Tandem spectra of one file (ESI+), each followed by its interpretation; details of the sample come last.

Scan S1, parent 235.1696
81.0703 4 C6H9+
94.8872 1
95.0858 8 C7H11+
107.0854 1 C8H11+
109.1015 9 C8H13+
117.0703 2 C9H9+
119.0855 4 C9H11+
121.1012 4 C9H13+
126.8403 1
133.1012 5 C10H13+
135.1177 1 C10H15+
136.1651 1
147.1170 2 C11H15+ (C4H8O2 lost)
149.1330 1 C11H17+ (C4H6O2 lost)
153.1283 1 C10H17O+ (C5H6O lost)
160.0739 1
161.1324 4 C12H17+ (C3H6O2 lost)
175.1475 8 C13H19+ (C2H4O2 lost)
177.1643 6 C13H21+ (C2H2O2 lost)
179.1069 24 C11H15O2+ (C4H8 lost)
191.1802 5 C14H23+ (CO2 lost)
193.1026 1
217.1959 23
235.1697 100 precursor
Assignment: Ion C15H23O2+, likely [M+H]+ of C15H22O2; structure open. Estimated probability 0.94. Retention time: 0.1 min.
Candidates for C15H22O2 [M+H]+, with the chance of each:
- 3,5-Ditert-butyl-4-hydroxybenzaldehyde, CC(C)(C)c1cc(C=O)cc(C(C)(C)C)c1O 0.47
- 3,5-Di-tert-butylsalicylaldehyde, CC(C)(C)c1cc(C=O)c(O)c(C(C)(C)C)c1 0.07
- none of these 0.46

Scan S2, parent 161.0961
87.0440 1
91.0543 3 C7H7+ (C4H6O lost)
93.0448 2
105.0701 12 C8H9+ (C3H4O lost)
117.0704 2 C9H9+ (C2H4O lost)
119.0859 2 C9H11+ (C2H2O lost)
120.0559 3
121.0640 1 C8H9O+ (C3H4 lost)
133.0648 11 C9H9O+ (C2H4 lost)
133.1014 11 C10H13+ (CO lost)
143.0338 1
161.0963 100 precursor
Assignment: Ion formula C11H13O+; adduct and structure open. Estimated probability 1.00. Retention time: 0.1 min.

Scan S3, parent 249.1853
118.0778 6
123.0442 5 C7H7O2+
150.0671 19 C9H10O2+•
160.1251 5
161.0964 100 C11H13O+ (C5H12O lost)
176.1203 10 C12H16O+•
249.1850 12 precursor
Assignment: Ion formula C16H25O2+; adduct and structure open. Estimated probability 0.96. Retention time: 0.1 min.

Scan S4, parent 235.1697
81.0700 2 C6H9+
95.0857 9 C7H11+
107.0856 4 C8H11+
109.1013 6 C8H13+
112.8594 1
119.0857 4 C9H11+
121.1014 2 C9H13+
123.0446 1 C7H7O2+
123.1171 1 C9H15+
133.1014 2 C10H13+
139.1131 1
147.1169 4 C11H15+ (C4H8O2 lost)
161.1325 5 C12H17+ (C3H6O2 lost)
165.1275 1 C11H17O+ (C4H6O lost)
175.1489 5 C13H19+ (C2H4O2 lost)
177.1641 7 C13H21+ (C2H2O2 lost)
179.1069 23 C11H15O2+ (C4H8 lost)
189.1651 1
191.1796 5 C14H23+ (CO2 lost)
193.1221 1 C12H17O2+ (C3H6 lost)
217.1953 21
235.1696 100 precursor
Assignment: Ion C15H23O2+, likely [M+H]+ of C15H22O2; structure open. Estimated probability 0.94. Retention time: 0.2 min.
Candidates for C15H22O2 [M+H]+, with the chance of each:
- 3,5-Ditert-butyl-4-hydroxybenzaldehyde, CC(C)(C)c1cc(C=O)cc(C(C)(C)C)c1O 0.47
- 3,5-Di-tert-butylsalicylaldehyde, CC(C)(C)c1cc(C=O)c(O)c(C(C)(C)C)c1 0.07
- none of these 0.46

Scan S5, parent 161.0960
91.0546 2 C7H7+ (C4H6O lost)
93.0449 2
96.0702 2
105.0700 10 C8H9+ (C3H4O lost)
113.0238 2
117.0700 3 C9H9+ (C2H4O lost)
119.0854 9 C9H11+ (C2H2O lost)
120.0558 8
121.0650 3 C8H9O+ (C3H4 lost)
133.0651 12 C9H9O+ (C2H4 lost)
133.1012 8 C10H13+ (CO lost)
143.0861 3 C11H11+ (H2O lost)
146.0727 3 C10H10O+•
161.0963 100 precursor
Assignment: Ion formula C11H13O+; adduct and structure open. Estimated probability 1.00. Retention time: 0.2 min.

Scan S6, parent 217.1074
83.0494 18 C5H7O+
89.0600 12 C4H9O2+
95.0856 4 C7H11+
101.0599 16 C5H9O2+
111.0442 68 C6H7O2+
129.0552 21 C6H9O3+ (C4H8O2 lost)
129.0700 47
143.0862 4
147.0804 5
155.0705 100 C8H11O3+ (C2H6O2 lost)
173.0811 95 C8H13O4+ (C2H4O lost)
199.0965 4 C10H15O4+ (H2O lost)
217.1075 83 precursor
Assignment: Ion C10H17O5+, likely [M+H]+ of C10H16O5; structure open. Estimated probability 0.73. Retention time: 0.3 min.
Candidates, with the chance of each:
- Lactone G (AA-DEG), O=C1CCCCC(=O)OCCOCCO1 as [M+H]+ 0.30
- bis(2-hydroxyethyl) hexanedioate, O=C(CCCCC(=O)OCCO)OCCO as [M+H-H2O]+ 0.10
- 6-[2-(2-hydroxyethoxy)ethoxy]-6-oxohexanoic acid, O=C(O)CCCCC(=O)OCCOCCO as [M+H-H2O]+ 0.09
- none of these 0.51

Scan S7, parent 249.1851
118.0778 11 C9H10+•
150.0677 22 C9H10O2+•
160.1248 6
161.0964 100 C11H13O+ (C5H12O lost)
176.1196 11 C12H16O+•
249.1853 13 precursor
Assignment: Ion formula C16H25O2+; adduct and structure open. Estimated probability 0.96. Retention time: 0.4 min.

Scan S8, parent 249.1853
118.0776 4
150.0676 19 C9H10O2+•
160.1250 5
161.0963 100 C11H13O+ (C5H12O lost)
176.1196 14 C12H16O+•
249.1851 11 precursor
Assignment: Ion formula C16H25O2+; adduct and structure open. Estimated probability 0.96. Retention time: 0.5 min.

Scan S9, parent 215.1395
86.0966 9 C5H12N+
116.0707 100 C5H10NO2+ (C5H9NO lost)
125.0711 8 C6H9N2O+ (C4H10O2 lost)
127.0867 11 C6H11N2O+ (C4H8O2 lost)
141.1024 6 C7H13N2O+ (C3H6O2 lost)
152.0708 9 C8H10NO2+ (C2H9NO lost)
169.0609 27
169.1337 12 C9H17N2O+ (CH2O2 lost)
170.0813 5 C8H12NO3+ (C2H7N lost)
197.0921 13
197.1287 5 C10H17N2O2+ (H2O lost)
215.1395 16 precursor
Assignment: Ion C10H19N2O3+, likely [M+H]+ of C10H18N2O3; structure open. Likely class: Carboxylic acids and derivatives. Estimated probability 0.94. Retention time: 0.6 min.

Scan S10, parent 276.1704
84.0809 17 C5H10N+
91.0543 11 C7H7+
112.0758 5 C6H10NO+
120.0808 16 C8H10N+
129.1023 8 C6H13N2O+
130.0652 5 C9H8N+
175.0867 19 C10H11N2O+
186.1278 5 C13H16N+ (C2H6N2O2 lost)
203.0815 8 C11H11N2O2+ (C4H11N lost)
231.1495 19 C14H19N2O+ (CH3NO lost)
259.1440 100 C15H19N2O2+ (NH3 lost)
276.1704 71 precursor
Assignment: Ion formula C15H22N3O2+; adduct and structure open. Estimated probability 1.00. Retention time: 0.7 min.
Candidates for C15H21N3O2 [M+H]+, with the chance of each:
- 3-(4-aminobutyl)-6-benzylpiperazine-2,5-dione, NCCCCC1NC(=O)C(Cc2ccccc2)NC1=O 0.41
- none of these 0.59

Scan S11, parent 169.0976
81.0701 2 C6H9+ (C2H4N2O2 lost)
85.0399 2 C3H5N2O+ (C5H8O lost)
86.0967 3 C5H12N+ (C3HNO2 lost)
93.0700 4 C7H9+ (CH4N2O2 lost)
95.0856 2 C7H11+ (CH2N2O2 lost)
96.0807 1 C6H10N+ (C2H3NO2 lost)
98.0602 10 C5H8NO+ (C3H5NO lost)
107.0857 2
109.0648 1 C7H9O+ (CH4N2O lost)
111.0440 1 C6H7O2+ (C2H6N2 lost)
113.0347 1 C4H5N2O2+ (C4H8 lost)
123.0442 4 C7H7O2+ (CH6N2 lost)
123.1171 1
125.0710 3 C6H9N2O+ (C2H4O lost)
128.0197 2
133.1012 2
137.1075 9
138.0785 3 C7H10N2O+•
139.0865 4 C7H11N2O+ (CH2O lost)
141.0543 2
141.1022 4 C7H13N2O+ (CO lost)
141.1385 1
151.0390 2
151.0866 7 C8H11N2O+ (H2O lost)
151.1234 1
152.0430 1
152.0707 3 C8H10NO2+ (NH3 lost)
169.0974 100 precursor
Assignment: Ion formula C8H13N2O2+; adduct and structure open. Estimated probability 0.97. Retention time: 0.7 min.

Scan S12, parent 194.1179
107.0493 3 C7H7O+ (C4H9NO lost)
123.0553 2
135.0442 38 C8H7O2+ (C3H9N lost)
135.0920 2
141.9704 2
148.1123 14 C10H14N+ (CH2O2 lost)
170.9736 3
176.0708 3
176.1076 2 C11H14NO+ (H2O lost)
194.1178 100 precursor
Assignment: Ion C11H16NO2+, likely [M+H]+ of C11H15NO2; structure open. Estimated probability 0.85. Retention time: 0.7 min.
Candidates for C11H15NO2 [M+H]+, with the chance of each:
- 2-phenyl-2-(propylamino)acetic acid, CCCNC(C(=O)O)c1ccccc1 0.07
- 2-phenyl-2-(trimethylazaniumyl)acetate, C[N+](C)(C)C(C(=O)[O-])c1ccccc1 0.07
- none of these 0.86

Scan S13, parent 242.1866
84.0810 12 C5H10N+
85.0398 4 C3H5N2O+
86.0966 7 C5H12N+
112.0758 4 C6H10NO+
113.1074 5 C6H13N2+
129.1023 5 C6H13N2O+
141.1024 16 C7H13N2O+
169.0973 7 C8H13N2O2+ (C4H11N lost)
197.1650 19 C11H21N2O+ (CH3NO lost)
225.1602 100 C12H21N2O2+ (NH3 lost)
242.1865 79 precursor
Assignment: Ion C12H24N3O2+, likely [M+H]+ of C12H23N3O2; structure open. Estimated probability 0.74. Retention time: 0.7 min.
Candidates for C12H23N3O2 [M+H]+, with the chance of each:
- 3-(4-aminobutyl)-6-(2-methylpropyl)piperazine-2,5-dione, CC(C)CC1NC(=O)C(CCCCN)NC1=O 0.40
- 3-(4-aminobutyl)-6-[(2S)-butan-2-yl]piperazine-2,5-dione, CCC(C)C1NC(=O)C(CCCCN)NC1=O (in silico) 0.10
- none of these 0.50

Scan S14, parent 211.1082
85.0399 26 C3H5N2O+
96.0809 7 C6H10N+
113.0347 17 C4H5N2O2+ (C6H10O lost)
113.1074 27 C6H13N2+ (C4H2O3 lost)
141.1024 100 C7H13N2O+ (C3H2O2 lost)
169.0974 32 C8H13N2O2+ (C2H2O lost)
211.1082 34 precursor
Assignment: Ion formula C10H15N2O3+; adduct and structure open. Estimated probability 0.94. Retention time: 0.7 min.

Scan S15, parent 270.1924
98.0601 5 C5H8NO+
183.1494 18 C10H19N2O+ (C2H5N3O lost)
211.1444 80 C11H19N2O2+ (CH5N3 lost)
253.1660 12 C12H21N4O2+ (NH3 lost)
270.1924 100 precursor
Assignment: Ion formula C12H24N5O2+; adduct and structure open. Likely class: Carboxylic acids and derivatives. Estimated probability 1.00. Retention time: 0.7 min.

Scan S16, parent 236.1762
181.1337 51 C10H17N2O+ (C3H5N lost)
193.1337 78 C11H17N2O+ (C2H5N lost)
236.1760 100 precursor
Assignment: Ion C13H22N3O+, likely [M+H]+ of C13H21N3O; structure open. Estimated probability 0.94. Retention time: 0.7 min.

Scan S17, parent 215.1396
85.0398 9 C3H5N2O+
86.0966 28 C5H12N+
101.0711 7 C4H9N2O+
113.0711 12 C5H9N2O+
114.0915 4 C6H12NO+
126.1280 4 C8H16N+ (C2H3NO3 lost)
141.0660 23 C6H9N2O2+ (C4H10O lost)
141.1024 54 C7H13N2O+ (C3H6O2 lost)
141.1387 18 C8H17N2+ (C2H2O3 lost)
153.1025 5 C8H13N2O+ (C2H6O2 lost)
169.1338 100 C9H17N2O+ (CH2O2 lost)
187.1443 12 C9H19N2O2+ (CO lost)
197.1286 56 C10H17N2O2+ (H2O lost)
215.1396 42 precursor
Assignment: Ion C10H19N2O3+, likely [M+H]+ of C10H18N2O3; structure open. Estimated probability 0.94. Retention time: 0.7 min.
Candidates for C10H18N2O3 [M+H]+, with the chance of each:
- CC(C)CC1NC(=O)C(C(C)O)NC1=O 0.19
- 3-butan-2-yl-6-(1-hydroxyethyl)piperazine-2,5-dione, CCC(C)C1NC(=O)C(C(C)O)NC1=O (in silico) 0.05
- none of these 0.76

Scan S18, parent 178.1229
86.0603 5 C4H8NO+ (C7H8 lost)
91.0543 14 C7H7+ (C4H9NO lost)
119.0492 41 C8H7O+ (C3H9N lost)
178.1227 100 precursor
Assignment: Ion formula C11H16NO+; adduct and structure open. Estimated probability 1.00. Retention time: 0.8 min.
Candidates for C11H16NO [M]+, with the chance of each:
- trimethyl(phenacyl)azanium, C[N+](C)(C)CC(=O)c1ccccc1 0.31
- none of these 0.69

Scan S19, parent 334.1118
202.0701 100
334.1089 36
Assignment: No confident match or formula. Retention time: 0.8 min.

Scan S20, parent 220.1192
124.0759 9 C7H10NO+ (C3H4N4 lost)
130.0863 6
136.0620 100 C5H6N5+ protonated adenine
148.0626 14 C6H6N5+ (piece *CNc1nc[nH]c2ncnc1-2)
184.0970 17
185.0819 10 C10H9N4+ (H2O + NH3 lost)
202.1091 23 C10H12N5+ (H2O lost)
220.1183 72 precursor
Assignment: Best structure, with high confidence: Zeatin, CC(=CCNc1nc[nH]c2ncnc1-2)CO (C10H13N5O, [M+H]+). Likely class: Imidazopyrimidines. Estimated probability 0.90. Retention time: 0.8 min.
Candidates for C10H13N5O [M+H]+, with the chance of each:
- Zeatin, CC(=CCNc1nc[nH]c2ncnc1-2)CO 0.90
- none of these 0.10

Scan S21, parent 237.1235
84.0809 3 C5H10N+
106.0288 1 C6H4NO+
120.0807 3 C8H10N+
123.0554 34 C6H7N2O+
148.1122 16 C10H14N+ (C2H3NO3 lost)
158.0966 3 C11H12N+ (CH5NO3 lost)
175.1233 17 C11H15N2+ (CH2O3 lost)
183.9121 2
189.1028 4 C11H13N2O+ (CH4O2 lost)
201.9231 3
213.9229 12
219.1127 3 C12H15N2O2+ (H2O lost)
237.1236 100 precursor
Assignment: Ion formula C12H17N2O3+; adduct and structure open. Estimated probability 0.99. Retention time: 0.8 min.
Candidates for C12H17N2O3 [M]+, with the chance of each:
- NC(=O)c1ccc[n+](CCCCCC(=O)O)c1 (in silico) 0.12
- none of these 0.88

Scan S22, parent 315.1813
84.0809 4 C5H10N+
113.0346 3 C4H5N2O2+
129.1024 7 C6H13N2O+
130.0653 72 C9H8N+
132.0808 8 C9H10N+
149.0600 11 C9H9O2+
159.0920 5 C10H11N2+
167.0819 15 C8H11N2O2+
169.0975 22 C8H13N2O2+
170.0604 8 C11H8NO+
186.1235 7 C8H16N3O2+
298.1548 61 C17H20N3O2+ (NH3 lost)
315.1817 100 precursor
Assignment: Ion C17H23N4O2+, likely [M+H]+ of C17H22N4O2; structure open. Estimated probability 0.76. Retention time: 0.8 min.

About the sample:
Organism or sample type: Amycolatopsis
Mass spectrometer: Q-Exactive
Preparation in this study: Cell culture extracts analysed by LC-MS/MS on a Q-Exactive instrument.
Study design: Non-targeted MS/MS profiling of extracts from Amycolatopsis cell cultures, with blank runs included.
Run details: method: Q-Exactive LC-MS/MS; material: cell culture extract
Project: Amycolatopsis Extracts
